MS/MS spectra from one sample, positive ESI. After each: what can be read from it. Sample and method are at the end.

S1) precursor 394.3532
peaks = [(85.101, 328, "C6H13+"), (89.060, 994), (107.070, 90, "C4H11O3+"), (117.091, 46, "C6H13O2+"), (133.086, 571), (151.097, 103, "C6H15O4+"), (177.113, 117), (195.123, 999, "C8H19O5+ (loss of C13H29N)"), (227.201, 390), (377.327, 216, "C21H45O5+ (loss of NH3)")]
Result: Ion C21H48NO5+, likely [M+NH4]+ of C21H44O5; structure open. Class: Organooxygen compounds. Observed at 665 s.
Chance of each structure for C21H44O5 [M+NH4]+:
  2-[2-[2-(2-tridecoxyethoxy)ethoxy]ethoxy]ethanol, CCCCCCCCCCCCCOCCOCCOCCOCCO: 13%
  2-[2-[2-(2-tridecan-7-yloxyethoxy)ethoxy]ethoxy]ethanol, CCCCCCC(CCCCCC)OCCOCCOCCOCCO: 6%
  CCCCCCCCCCCC(C)OCCOCCOCCOCCO (in silico): 4%
  none of these: 77%

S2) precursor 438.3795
peaks = [(85.101, 194, "C6H13+"), (89.060, 999), (117.091, 100, "C6H13O2+"), (133.086, 687), (151.097, 64, "C6H15O4+"), (177.112, 119), (195.123, 49, "C8H19O5+"), (227.201, 38), (239.149, 594, "C10H23O6+ (loss of C13H29N)"), (421.353, 151, "C23H49O6+ (loss of NH3)")]
Result: Ion C23H52NO6+, likely [M+NH4]+ of C23H48O6; structure open. Class: Organooxygen compounds. Observed at 665 s.
Chance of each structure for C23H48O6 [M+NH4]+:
  2-[2-[2-[2-(2-tridecoxyethoxy)ethoxy]ethoxy]ethoxy]ethanol, CCCCCCCCCCCCCOCCOCCOCCOCCOCCO: 30%
  none of these: 70%

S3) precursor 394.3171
peaks = [(85.101, 178, "C6H13+"), (89.060, 999, "C4H9O2+"), (107.070, 96, "C4H11O3+"), (130.086, 24), (133.086, 555, "C6H13O3+"), (151.097, 103, "C6H15O4+"), (177.112, 125, "C8H17O4+"), (195.123, 967, "C8H19O5+ (loss of C12H25NO)"), (227.201, 774), (377.327, 242)]
Result: Ion C20H44NO6+, likely [M+NH4]+ of C20H40O6; structure open. Observed at 664 s.
Chance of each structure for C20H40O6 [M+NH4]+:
  2-[2-[2-(2-hydroxyethoxy)ethoxy]ethoxy]ethyl dodecanoate, CCCCCCCCCCCC(=O)OCCOCCOCCOCCO: 34%
  none of these: 66%

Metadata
Source given for the study: environmental samples
MS platform: Q Exactive
Study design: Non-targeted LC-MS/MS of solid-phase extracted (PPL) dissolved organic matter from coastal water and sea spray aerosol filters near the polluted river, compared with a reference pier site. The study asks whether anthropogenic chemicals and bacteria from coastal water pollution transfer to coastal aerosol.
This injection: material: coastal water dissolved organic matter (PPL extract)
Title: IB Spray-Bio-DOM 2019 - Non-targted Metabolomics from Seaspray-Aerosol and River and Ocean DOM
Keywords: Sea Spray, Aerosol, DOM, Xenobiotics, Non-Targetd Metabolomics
